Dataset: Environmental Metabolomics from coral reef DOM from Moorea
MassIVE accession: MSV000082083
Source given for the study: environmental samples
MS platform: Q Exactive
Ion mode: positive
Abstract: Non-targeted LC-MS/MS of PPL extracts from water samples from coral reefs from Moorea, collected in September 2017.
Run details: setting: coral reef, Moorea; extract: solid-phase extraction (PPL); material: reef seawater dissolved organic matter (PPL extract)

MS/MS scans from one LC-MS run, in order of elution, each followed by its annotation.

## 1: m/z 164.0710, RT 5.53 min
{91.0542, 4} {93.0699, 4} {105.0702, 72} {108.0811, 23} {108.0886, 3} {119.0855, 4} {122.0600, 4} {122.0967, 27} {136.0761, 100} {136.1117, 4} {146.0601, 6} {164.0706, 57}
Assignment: Ion formula C9H10NO2+; adduct and structure open. (p = 1.00).
Peak formulas, by exact mass: 164.0706 C9H10NO2+ precursor; 146.0601 C9H8NO+ loss of H2O; 136.0761 C8H10NO+ loss of CO; 108.0811 C7H10N+ loss of C2O2; 105.0702 C8H9+ loss of CHNO2

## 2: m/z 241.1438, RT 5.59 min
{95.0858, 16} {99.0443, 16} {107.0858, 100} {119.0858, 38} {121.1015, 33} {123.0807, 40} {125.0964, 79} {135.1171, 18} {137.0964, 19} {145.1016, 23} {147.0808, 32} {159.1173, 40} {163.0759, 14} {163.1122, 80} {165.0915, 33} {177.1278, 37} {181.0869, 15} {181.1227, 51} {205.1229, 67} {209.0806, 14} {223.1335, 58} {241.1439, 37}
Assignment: Likely formula C13H20O4 ([M+H]+, ion C13H21O4+). (p = 0.86).
Peak formulas, by exact mass: 241.1439 C13H21O4+ precursor; 223.1335 C13H19O3+ loss of H2O; 205.1229 C13H17O2+ loss of 2 H2O; 181.1227 C11H17O2+ loss of C2H4O2; 181.0869 C10H13O3+ loss of C3H8O; 177.1278 C12H17O+ loss of CH2O2 + H2O; 165.0915 C10H13O2+ loss of C3H8O2; 163.1122 C11H15O+ loss of C2H6O3; 163.0759 C10H11O2+ loss of C3H10O2; 159.1173 C12H15+ loss of CH6O4; 147.0808 C10H11O+ loss of C3H10O3; 145.1016 C11H13+ loss of C2H8O4; 137.0964 C9H13O+ loss of C4H8O3; 135.1171 C10H15+ loss of C3H6O4; 125.0964 C8H13O+ loss of C5H8O3; 123.0807 C8H11O+ loss of C5H10O3; 121.1015 C9H13+ loss of C4H8O4; 119.0858 C9H11+ loss of C4H10O4; 107.0858 C8H11+ loss of C5H10O4; 99.0443 C5H7O2+ loss of C8H14O2; 95.0858 C7H11+ loss of C6H10O4

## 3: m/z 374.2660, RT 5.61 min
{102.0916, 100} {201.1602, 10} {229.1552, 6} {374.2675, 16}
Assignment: Ion formula probably C18H36N3O5+. (p = 0.59).
Peak formulas, by exact mass: 374.2675 C18H36N3O5+ precursor; 229.1552 C11H21N2O3+ loss of C7H15NO2; 201.1602 C10H21N2O2+ loss of C8H15NO3; 102.0916 C5H12NO+

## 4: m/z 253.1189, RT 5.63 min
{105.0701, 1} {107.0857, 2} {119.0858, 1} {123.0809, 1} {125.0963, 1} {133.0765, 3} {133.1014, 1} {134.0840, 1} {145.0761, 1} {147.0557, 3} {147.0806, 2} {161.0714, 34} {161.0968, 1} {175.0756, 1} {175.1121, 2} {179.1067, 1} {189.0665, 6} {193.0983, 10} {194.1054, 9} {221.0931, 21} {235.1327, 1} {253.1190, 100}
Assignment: Likely formula C12H16N2O4 ([M+H]+, ion C12H17N2O4+). (p = 0.99).
Chance of each structure for C12H16N2O4 [M+H]+: 0.11 methyl 3-[5-(3-methoxy-3-oxopropyl)pyrazin-2-yl]propanoate, COC(=O)CCc1cnc(CCC(=O)OC)cn1; 0.89 other
Peak formulas, by exact mass: 253.1190 C12H17N2O4+ precursor; 221.0931 C11H13N2O3+ loss of CH4O; 194.1054 C10H14N2O2+•; 193.0983 C10H13N2O2+ loss of C2H4O2; 189.0665 C10H9N2O2+ loss of C2H8O2; 175.0756 C11H11O2+ loss of CH6N2O2; 161.0714 C9H9N2O+ loss of C3H8O3; 147.0806 C10H11O+ loss of C2H6N2O3; 147.0557 C8H7N2O+ loss of C4H10O3; 133.1014 C10H13+ loss of C2H4N2O4; 133.0765 C8H9N2+ loss of C4H8O4; 125.0963 C8H13O+ loss of C4H4N2O3; 119.0858 C9H11+ loss of C3H6N2O4; 107.0857 C8H11+ loss of C4H6N2O4

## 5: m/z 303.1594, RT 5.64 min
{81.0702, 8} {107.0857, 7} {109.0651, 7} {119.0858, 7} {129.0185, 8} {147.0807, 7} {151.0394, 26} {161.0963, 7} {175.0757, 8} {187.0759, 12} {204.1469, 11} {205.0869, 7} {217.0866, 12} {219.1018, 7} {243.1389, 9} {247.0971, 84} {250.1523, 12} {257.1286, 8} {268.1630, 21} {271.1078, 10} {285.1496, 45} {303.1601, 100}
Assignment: Ion formula C18H23O4+; adduct and structure open. (p = 0.99).
Peak formulas, by exact mass: 303.1601 C18H23O4+ precursor; 285.1496 C18H21O3+ loss of H2O; 247.0971 C14H15O4+ loss of C4H8; 243.1389 C16H19O2+ loss of C2H4O2; 219.1018 C13H15O3+ loss of C5H8O; 217.0866 C13H13O3+ loss of C5H10O; 205.0869 C12H13O3+ loss of C6H10O; 187.0759 C12H11O2+ loss of C6H12O2; 175.0757 C11H11O2+ loss of C7H12O2; 161.0963 C11H13O+ loss of C7H10O3; 151.0394 C8H7O3+ loss of C10H16O; 147.0807 C10H11O+ loss of C8H12O3; 129.0185 C5H5O4+ loss of C13H18; 119.0858 C9H11+ loss of C9H12O4; 109.0651 C7H9O+ loss of C11H14O3; 107.0857 C8H11+ loss of C10H12O4; 81.0702 C6H9+

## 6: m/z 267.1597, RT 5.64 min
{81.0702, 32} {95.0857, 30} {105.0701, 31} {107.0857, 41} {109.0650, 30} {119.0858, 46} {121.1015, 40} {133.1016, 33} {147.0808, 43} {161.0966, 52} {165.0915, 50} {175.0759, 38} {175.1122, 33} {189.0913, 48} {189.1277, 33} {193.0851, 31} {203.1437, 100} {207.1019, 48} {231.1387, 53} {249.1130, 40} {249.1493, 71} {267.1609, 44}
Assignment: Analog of parthenolide (C=C1C(=O)OC2C1CCC(C)=CCCC1(C)OC21); mass difference +18.0106, +H2O. Ion formula C15H23O4+. The formula is firmer than the structure.
Peak formulas, by exact mass: 267.1609 C15H23O4+ precursor; 249.1493 C15H21O3+ loss of H2O; 231.1387 C15H19O2+ loss of 2 H2O; 207.1019 C12H15O3+ loss of C3H8O; 203.1437 C14H19O+ loss of CH2O2 + H2O; 189.1277 C13H17O+ loss of C2H6O3; 189.0913 C12H13O2+ loss of C3H10O2; 175.1122 C12H15O+ loss of C3H8O3; 165.0915 C10H13O2+ loss of C5H10O2; 161.0966 C11H13O+ loss of C4H10O3; 147.0808 C10H11O+ loss of C5H12O3; 133.1016 C10H13+ loss of C5H10O4; 121.1015 C9H13+ loss of C6H10O4; 119.0858 C9H11+ loss of C6H12O4; 109.0650 C7H9O+ loss of C8H14O3; 107.0857 C8H11+ loss of C7H12O4; 105.0701 C8H9+ loss of C7H14O4; 95.0857 C7H11+ loss of C8H12O4; 81.0702 C6H9+ loss of C9H14O4

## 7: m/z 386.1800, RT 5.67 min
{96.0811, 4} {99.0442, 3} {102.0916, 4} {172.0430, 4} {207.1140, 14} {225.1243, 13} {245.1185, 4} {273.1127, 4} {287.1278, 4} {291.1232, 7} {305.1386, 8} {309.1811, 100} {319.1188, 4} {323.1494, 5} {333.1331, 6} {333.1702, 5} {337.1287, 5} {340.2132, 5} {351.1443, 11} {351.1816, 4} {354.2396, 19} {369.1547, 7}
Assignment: No confident match or formula.

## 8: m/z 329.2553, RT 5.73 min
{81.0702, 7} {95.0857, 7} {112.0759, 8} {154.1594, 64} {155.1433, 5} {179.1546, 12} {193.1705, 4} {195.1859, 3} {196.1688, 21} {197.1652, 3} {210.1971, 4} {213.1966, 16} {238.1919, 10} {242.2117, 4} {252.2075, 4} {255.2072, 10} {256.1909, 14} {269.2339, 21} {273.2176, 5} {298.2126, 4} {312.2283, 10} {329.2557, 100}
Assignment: Likely formula C16H32N4O3 ([M+H]+, ion C16H33N4O3+). (p = 0.87).
Peak formulas, by exact mass: 329.2557 C16H33N4O3+ precursor; 312.2283 C16H30N3O3+ loss of NH3; 298.2126 C15H28N3O3+ loss of CH5N; 273.2176 C14H29N2O3+ loss of C2H4N2; 269.2339 C14H29N4O+ loss of C2H4O2; 256.1909 C14H26NO3+ loss of C2H7N3; 255.2072 C14H27N2O2+ loss of C2H6N2O; 252.2075 C14H26N3O+ loss of C2H7NO2; 242.2117 C14H28NO2+ loss of C2H5N3O; 238.1919 C13H24N3O+ loss of C3H9NO2; 213.1966 C12H25N2O+ loss of C4H8N2O2; 210.1971 C12H24N3+ loss of C4H9NO3; 197.1652 C11H21N2O+ loss of C5H12N2O2; 195.1859 C12H23N2+ loss of C4H10N2O3; 193.1705 C12H21N2+ loss of C4H12N2O3; 179.1546 C11H19N2+ loss of C5H14N2O3; 155.1433 C10H19O+ loss of C6H14N4O2; 154.1594 C10H20N+ loss of C6H13N3O3; 112.0759 C6H10NO+; 95.0857 C7H11+; 81.0702 C6H9+

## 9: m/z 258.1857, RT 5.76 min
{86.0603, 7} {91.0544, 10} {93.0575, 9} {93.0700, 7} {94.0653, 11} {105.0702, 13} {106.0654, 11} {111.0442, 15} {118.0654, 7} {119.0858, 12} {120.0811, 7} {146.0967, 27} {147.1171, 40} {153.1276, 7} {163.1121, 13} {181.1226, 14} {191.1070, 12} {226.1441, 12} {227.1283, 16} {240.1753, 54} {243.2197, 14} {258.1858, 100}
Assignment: Ion formula C17H24NO+; adduct and structure open. Likely class: Pyridines and derivatives. (p = 0.99).
Peak formulas, by exact mass: 258.1858 C17H24NO+ precursor; 240.1753 C17H22N+ loss of H2O; 163.1121 C11H15O+ loss of C6H9N; 153.1276 C10H17O+ loss of C7H7N; 147.1171 C11H15+ loss of C6H9NO; 146.0967 C10H12N+ loss of C7H12O; 120.0811 C8H10N+ loss of C9H14O; 119.0858 C9H11+ loss of C8H13NO; 118.0654 C8H8N+ loss of C9H16O; 106.0654 C7H8N+ loss of C10H16O; 105.0702 C8H9+ loss of C9H15NO; 94.0653 C6H8N+ loss of C11H16O; 93.0700 C7H9+ loss of C10H15NO; 93.0575 C6H7N+•; 91.0544 C7H7+ loss of C10H17NO; 86.0603 C4H8NO+ loss of C13H16

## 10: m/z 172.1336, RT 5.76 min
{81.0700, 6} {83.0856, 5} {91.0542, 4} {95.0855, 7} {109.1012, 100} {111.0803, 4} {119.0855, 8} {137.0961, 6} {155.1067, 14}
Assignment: Ion formula C9H18NO2+; adduct and structure open. (p = 1.00).
Peak formulas, by exact mass: 155.1067 C9H15O2+ loss of NH3; 137.0961 C9H13O+ loss of H2O + NH3; 119.0855 C9H11+ loss of 2 H2O + NH3; 111.0803 C7H11O+ loss of C2H7NO; 109.1012 C8H13+ loss of CH5NO2; 95.0855 C7H11+ loss of C2H7NO2; 83.0856 C6H11+ loss of C3H7NO2; 81.0700 C6H9+ loss of C3H9NO2

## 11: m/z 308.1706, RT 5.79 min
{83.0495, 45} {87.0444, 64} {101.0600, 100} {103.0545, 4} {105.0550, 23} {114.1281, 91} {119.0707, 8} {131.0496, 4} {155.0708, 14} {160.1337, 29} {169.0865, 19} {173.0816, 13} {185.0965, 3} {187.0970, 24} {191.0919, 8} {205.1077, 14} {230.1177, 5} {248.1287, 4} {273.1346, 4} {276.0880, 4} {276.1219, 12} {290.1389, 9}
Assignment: Ion formula C13H26NO7+; adduct and structure open. (p = 1.00).
Peak formulas, by exact mass: 205.1077 C9H17O5+ loss of C4H9NO2; 191.0919 C8H15O5+ loss of C5H11NO2; 187.0970 C9H15O4+ loss of C4H11NO3; 173.0816 C8H13O4+ loss of C5H13NO3; 169.0865 C9H13O3+ loss of C4H13NO4; 160.1337 C8H18NO2+ loss of C5H8O5; 155.0708 C8H11O3+ loss of C5H15NO4; 119.0707 C5H11O3+ loss of C8H15NO4; 105.0550 C4H9O3+; 101.0600 C5H9O2+; 87.0444 C4H7O2+; 83.0495 C5H7O+

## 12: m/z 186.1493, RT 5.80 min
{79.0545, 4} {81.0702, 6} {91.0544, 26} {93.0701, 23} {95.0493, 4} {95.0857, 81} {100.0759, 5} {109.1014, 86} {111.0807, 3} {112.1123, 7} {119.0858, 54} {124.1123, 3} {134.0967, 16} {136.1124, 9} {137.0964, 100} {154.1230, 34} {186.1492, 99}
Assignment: Ion formula C10H20NO2+; adduct and structure open. (p = 1.00).
Peak formulas, by exact mass: 186.1492 C10H20NO2+ precursor; 154.1230 C9H16NO+ loss of CH4O; 137.0964 C9H13O+ loss of CH7NO; 136.1124 C9H14N+ loss of CH6O2; 134.0967 C9H12N+ loss of CH8O2; 119.0858 C9H11+ loss of CH9NO2; 112.1123 C7H14N+ loss of C3H6O2; 109.1014 C8H13+ loss of C2H7NO2; 100.0759 C5H10NO+ loss of C5H10O; 95.0857 C7H11+ loss of C3H9NO2; 93.0701 C7H9+ loss of C3H11NO2; 91.0544 C7H7+ loss of C3H13NO2; 81.0702 C6H9+ loss of C4H11NO2; 79.0545 C6H7+ loss of C4H13NO2

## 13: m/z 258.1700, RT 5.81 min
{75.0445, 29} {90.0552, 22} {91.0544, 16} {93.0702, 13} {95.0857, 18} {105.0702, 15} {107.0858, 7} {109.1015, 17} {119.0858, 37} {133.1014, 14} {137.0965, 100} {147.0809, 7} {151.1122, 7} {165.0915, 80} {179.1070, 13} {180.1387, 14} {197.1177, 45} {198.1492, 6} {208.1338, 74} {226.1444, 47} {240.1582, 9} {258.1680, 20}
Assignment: Ion formula C13H24NO4+; adduct and structure open. (p = 1.00).
Peak formulas, by exact mass: 258.1680 C13H24NO4+ precursor; 226.1444 C12H20NO3+ loss of CH4O; 208.1338 C12H18NO2+ loss of CH6O2; 198.1492 C11H20NO2+ loss of C2H4O2; 197.1177 C11H17O3+ loss of C2H7NO; 180.1387 C11H18NO+ loss of C2H6O3; 179.1070 C11H15O2+ loss of C2H9NO2; 165.0915 C10H13O2+ loss of C3H11NO2; 151.1122 C10H15O+ loss of C3H9NO3; 147.0809 C10H11O+ loss of C3H13NO3; 137.0965 C9H13O+ loss of C4H11NO3; 133.1014 C10H13+ loss of C3H11NO4; 119.0858 C9H11+ loss of C4H13NO4; 109.1015 C8H13+ loss of C5H11NO4; 107.0858 C8H11+ loss of C5H13NO4; 105.0702 C8H9+ loss of C5H15NO4; 95.0857 C7H11+ loss of C6H13NO4; 93.0702 C7H9+ loss of C6H15NO4; 91.0544 C7H7+ loss of C6H17NO4; 90.0552 C3H8NO2+ loss of C10H16O2; 75.0445 C3H7O2+ loss of C10H17NO2

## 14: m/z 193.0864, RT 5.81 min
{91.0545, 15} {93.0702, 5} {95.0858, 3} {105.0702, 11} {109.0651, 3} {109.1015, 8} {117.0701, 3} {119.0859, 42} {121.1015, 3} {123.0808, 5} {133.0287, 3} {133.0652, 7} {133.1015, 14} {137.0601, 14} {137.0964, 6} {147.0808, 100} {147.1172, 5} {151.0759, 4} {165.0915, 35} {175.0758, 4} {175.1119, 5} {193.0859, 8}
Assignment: Ion formula C11H13O3+; adduct and structure open. (p = 1.00).
Peak formulas, by exact mass: 193.0859 C11H13O3+ precursor; 175.0758 C11H11O2+ loss of H2O; 165.0915 C10H13O2+ loss of CO; 147.0808 C10H11O+ loss of CH2O2; 137.0964 C9H13O+ loss of C2O2; 137.0601 C8H9O2+ loss of C3H4O; 133.0652 C9H9O+ loss of C2H4O2; 123.0808 C8H11O+ loss of C3H2O2; 119.0859 C9H11+ loss of C2H2O3; 109.1015 C8H13+ loss of C3O3; 105.0702 C8H9+ loss of C3H4O3; 93.0702 C7H9+ loss of C4H4O3; 91.0545 C7H7+ loss of C4H6O3

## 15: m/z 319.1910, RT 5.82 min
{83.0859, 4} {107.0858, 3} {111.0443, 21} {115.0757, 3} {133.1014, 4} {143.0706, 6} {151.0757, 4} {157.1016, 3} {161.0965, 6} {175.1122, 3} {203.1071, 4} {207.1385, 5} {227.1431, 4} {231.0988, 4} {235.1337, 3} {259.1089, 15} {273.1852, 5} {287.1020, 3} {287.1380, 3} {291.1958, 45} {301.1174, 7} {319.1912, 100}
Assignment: Ion formula C19H27O4+; adduct and structure open. (p = 0.99).
Peak formulas, by exact mass: 319.1912 C19H27O4+ precursor; 291.1958 C18H27O3+ loss of CO; 273.1852 C18H25O2+ loss of CH2O2; 235.1337 C14H19O3+ loss of C5H8O; 227.1431 C16H19O+ loss of C3H8O3; 207.1385 C13H19O2+ loss of C6H8O2; 203.1071 C13H15O2+ loss of C6H12O2; 175.1122 C12H15O+ loss of C7H12O3; 161.0965 C11H13O+ loss of C8H14O3; 157.1016 C12H13+ loss of C7H14O4; 151.0757 C9H11O2+ loss of C10H16O2; 143.0706 C7H11O3+ loss of C12H16O; 133.1014 C10H13+ loss of C9H14O4; 115.0757 C6H11O2+; 111.0443 C6H7O2+; 107.0858 C8H11+; 83.0859 C6H11+

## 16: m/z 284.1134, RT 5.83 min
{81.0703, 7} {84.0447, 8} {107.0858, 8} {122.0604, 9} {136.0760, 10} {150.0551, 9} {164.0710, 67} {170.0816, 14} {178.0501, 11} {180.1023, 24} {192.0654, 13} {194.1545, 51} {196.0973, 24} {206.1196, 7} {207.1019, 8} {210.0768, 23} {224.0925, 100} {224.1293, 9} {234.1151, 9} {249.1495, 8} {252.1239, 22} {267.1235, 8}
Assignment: Ion formula C13H18NO6+; adduct and structure open. (p = 0.96).
Peak formulas, by exact mass: 224.0925 C11H14NO4+ loss of C2H4O2; 210.0768 C10H12NO4+ loss of C3H6O2; 207.1019 C12H15O3+ loss of CH3NO3; 196.0973 C10H14NO3+ loss of C3H4O3; 192.0654 C10H10NO3+ loss of C3H8O3; 180.1023 C10H14NO2+ loss of C3H4O4; 178.0501 C9H8NO3+ loss of C4H10O3; 170.0816 C8H12NO3+ loss of C5H6O3; 164.0710 C9H10NO2+ loss of C4H8O4; 150.0551 C8H8NO2+ loss of C5H10O4; 136.0760 C8H10NO+ loss of C5H8O5; 122.0604 C7H8NO+ loss of C6H10O5; 107.0858 C8H11+ loss of C5H7NO6; 84.0447 C4H6NO+; 81.0703 C6H9+

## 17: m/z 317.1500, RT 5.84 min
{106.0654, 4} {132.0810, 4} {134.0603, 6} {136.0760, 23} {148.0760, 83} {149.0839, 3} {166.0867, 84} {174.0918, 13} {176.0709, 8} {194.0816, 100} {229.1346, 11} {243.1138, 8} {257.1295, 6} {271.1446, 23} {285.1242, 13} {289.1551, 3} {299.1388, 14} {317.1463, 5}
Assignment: Likely formula C17H20N2O4 ([M+H]+, ion C17H21N2O4+). (p = 0.84).
Chance of each structure for C17H20N2O4 [M+H]+: 0.13 Cc1c(C=O)[nH]c(Cc2[nH]c(C=O)c(C)c2CCC(=O)O)c1C (in silico); 0.03 Cc1c(C=O)[nH]c(Cc2[nH]c(C=O)c(CCC(=O)O)c2C)c1C (in silico); 0.84 other
Peak formulas, by exact mass: 299.1388 C17H19N2O3+ loss of H2O; 285.1242 C16H17N2O3+ loss of CH4O; 271.1446 C16H19N2O2+ loss of CH2O2; 257.1295 C15H17N2O2+ loss of C2H4O2; 243.1138 C14H15N2O2+ loss of C3H6O2; 229.1346 C14H17N2O+ loss of C3H4O3; 194.0816 C10H12NO3+ loss of C7H9NO; 176.0709 C10H10NO2+ loss of C7H11NO2; 174.0918 C11H12NO+ loss of C6H9NO3; 166.0867 C9H12NO2+ loss of C8H9NO2; 148.0760 C9H10NO+ loss of C8H11NO3; 136.0760 C8H10NO+ loss of C9H11NO3; 134.0603 C8H8NO+ loss of C9H13NO3; 132.0810 C9H10N+ loss of C8H11NO4; 106.0654 C7H8N+

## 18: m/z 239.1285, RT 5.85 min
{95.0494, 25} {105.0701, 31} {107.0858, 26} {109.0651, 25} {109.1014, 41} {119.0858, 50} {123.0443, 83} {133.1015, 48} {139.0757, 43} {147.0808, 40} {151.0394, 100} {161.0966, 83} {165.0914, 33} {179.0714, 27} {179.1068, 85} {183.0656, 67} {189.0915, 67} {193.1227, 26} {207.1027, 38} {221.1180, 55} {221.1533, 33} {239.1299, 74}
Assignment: Not annotated.

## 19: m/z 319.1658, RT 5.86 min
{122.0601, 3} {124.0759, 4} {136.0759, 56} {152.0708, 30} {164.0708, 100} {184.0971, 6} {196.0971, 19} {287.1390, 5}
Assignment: Likely formula C17H22N2O4 ([M+H]+, ion C17H23N2O4+). (p = 0.92).
Peak formulas, by exact mass: 287.1390 C16H19N2O3+ loss of CH4O; 196.0971 C10H14NO3+ loss of C7H9NO; 184.0971 C9H14NO3+ loss of C8H9NO; 164.0708 C9H10NO2+ loss of C8H13NO2; 152.0708 C8H10NO2+ loss of C9H13NO2; 136.0759 C8H10NO+ loss of C9H13NO3; 124.0759 C7H10NO+ loss of C10H13NO3

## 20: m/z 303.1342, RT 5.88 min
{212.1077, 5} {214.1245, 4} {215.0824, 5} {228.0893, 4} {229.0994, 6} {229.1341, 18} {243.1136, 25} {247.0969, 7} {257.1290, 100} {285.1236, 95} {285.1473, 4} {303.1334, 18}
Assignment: Ion formula C16H19N2O4+; adduct and structure open. (p = 1.00).
Peak formulas, by exact mass: 303.1334 C16H19N2O4+ precursor; 285.1236 C16H17N2O3+ loss of H2O; 257.1290 C15H17N2O2+ loss of CH2O2; 247.0969 C14H15O4+ loss of C2H4N2; 243.1136 C14H15N2O2+ loss of C2H4O2; 229.1341 C14H17N2O+ loss of C2H2O3; 215.0824 C12H11N2O2+ loss of C4H8O2; 212.1077 C14H14NO+ loss of C2H5NO3

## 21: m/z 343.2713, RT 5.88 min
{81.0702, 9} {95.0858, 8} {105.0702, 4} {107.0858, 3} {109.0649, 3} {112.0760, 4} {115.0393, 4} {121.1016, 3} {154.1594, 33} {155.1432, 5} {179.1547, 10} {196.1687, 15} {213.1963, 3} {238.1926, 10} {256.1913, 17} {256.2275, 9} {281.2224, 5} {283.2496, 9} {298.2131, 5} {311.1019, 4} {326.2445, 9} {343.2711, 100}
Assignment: Ion formula probably C17H35N4O3+. (p = 0.54).
Peak formulas, by exact mass: 343.2711 C17H35N4O3+ precursor; 326.2445 C17H32N3O3+ loss of NH3; 298.2131 C15H28N3O3+ loss of C2H7N; 283.2496 C15H31N4O+ loss of C2H4O2; 281.2224 C16H29N2O2+ loss of CH6N2O; 256.2275 C15H30NO2+ loss of C2H5N3O; 256.1913 C14H26NO3+ loss of C3H9N3; 238.1926 C13H24N3O+ loss of C4H11NO2; 213.1963 C12H25N2O+ loss of C5H10N2O2; 179.1547 C11H19N2+ loss of C6H16N2O3; 155.1432 C10H19O+ loss of C7H16N4O2; 154.1594 C10H20N+ loss of C7H15N3O3; 121.1016 C9H13+; 115.0393 C5H7O3+; 112.0760 C6H10NO+; 109.0649 C7H9O+; 107.0858 C8H11+; 105.0702 C8H9+; 95.0858 C7H11+; 81.0702 C6H9+

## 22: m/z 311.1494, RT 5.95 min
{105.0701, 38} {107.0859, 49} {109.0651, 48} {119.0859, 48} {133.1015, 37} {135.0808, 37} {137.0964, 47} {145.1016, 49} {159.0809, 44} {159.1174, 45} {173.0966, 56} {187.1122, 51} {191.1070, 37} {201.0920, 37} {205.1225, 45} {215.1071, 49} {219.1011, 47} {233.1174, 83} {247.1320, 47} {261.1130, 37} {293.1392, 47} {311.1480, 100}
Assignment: Likely formula C16H22O6 ([M+H]+, ion C16H23O6+). (p = 0.93).
Peak formulas, by exact mass: 311.1480 C16H23O6+ precursor; 293.1392 C16H21O5+ loss of H2O; 261.1130 C15H17O4+ loss of CH6O2; 233.1174 C14H17O3+ loss of C2H6O3; 219.1011 C13H15O3+ loss of C3H8O3; 215.1071 C14H15O2+ loss of C2H8O4; 205.1225 C13H17O2+ loss of C3H6O4; 201.0920 C13H13O2+ loss of C3H10O4; 191.1070 C12H15O2+ loss of C4H8O4; 187.1122 C13H15O+ loss of C3H8O5; 173.0966 C12H13O+ loss of C4H10O5; 159.1174 C12H15+ loss of C4H8O6; 159.0809 C11H11O+ loss of C5H12O5; 145.1016 C11H13+ loss of C5H10O6; 137.0964 C9H13O+ loss of C7H10O5; 135.0808 C9H11O+ loss of C7H12O5; 133.1015 C10H13+ loss of C6H10O6; 119.0859 C9H11+ loss of C7H12O6; 109.0651 C7H9O+; 107.0859 C8H11+; 105.0701 C8H9+

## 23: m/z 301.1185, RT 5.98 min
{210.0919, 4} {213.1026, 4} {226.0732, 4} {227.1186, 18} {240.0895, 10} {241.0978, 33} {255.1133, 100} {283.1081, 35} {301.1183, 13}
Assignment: Ion formula C16H17N2O4+; adduct and structure open. (p = 1.00).
Peak formulas, by exact mass: 301.1183 C16H17N2O4+ precursor; 283.1081 C16H15N2O3+ loss of H2O; 255.1133 C15H15N2O2+ loss of CH2O2; 241.0978 C14H13N2O2+ loss of C2H4O2; 227.1186 C14H15N2O+ loss of C2H2O3; 213.1026 C13H13N2O+ loss of C3H4O3

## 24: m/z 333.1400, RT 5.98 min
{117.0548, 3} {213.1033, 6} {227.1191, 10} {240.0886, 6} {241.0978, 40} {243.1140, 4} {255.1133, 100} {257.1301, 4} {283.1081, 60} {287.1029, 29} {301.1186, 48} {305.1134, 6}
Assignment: No confident match or formula.

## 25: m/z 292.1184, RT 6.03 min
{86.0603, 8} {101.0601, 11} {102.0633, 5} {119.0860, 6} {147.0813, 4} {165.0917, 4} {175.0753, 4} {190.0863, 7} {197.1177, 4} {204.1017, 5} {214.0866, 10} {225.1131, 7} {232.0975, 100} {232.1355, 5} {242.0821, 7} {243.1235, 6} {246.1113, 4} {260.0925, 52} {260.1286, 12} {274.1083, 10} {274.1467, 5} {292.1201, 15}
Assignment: Ion formula C15H18NO5+; adduct and structure open. (p = 0.99).
Peak formulas, by exact mass: 292.1201 C15H18NO5+ precursor; 274.1083 C15H16NO4+ loss of H2O; 260.0925 C14H14NO4+ loss of CH4O; 242.0821 C14H12NO3+ loss of CH6O2; 232.0975 C13H14NO3+ loss of C2H4O2; 225.1131 C12H17O4+ loss of C3HNO; 214.0866 C13H12NO2+ loss of C2H6O3; 204.1017 C12H14NO2+ loss of C3H4O3; 190.0863 C11H12NO2+ loss of C4H6O3; 175.0753 C11H11O2+ loss of C4H7NO3; 165.0917 C10H13O2+ loss of C5H5NO3; 147.0813 C10H11O+ loss of C5H7NO4; 119.0860 C9H11+ loss of C6H7NO5; 101.0601 C5H9O2+ loss of C10H9NO3; 86.0603 C4H8NO+
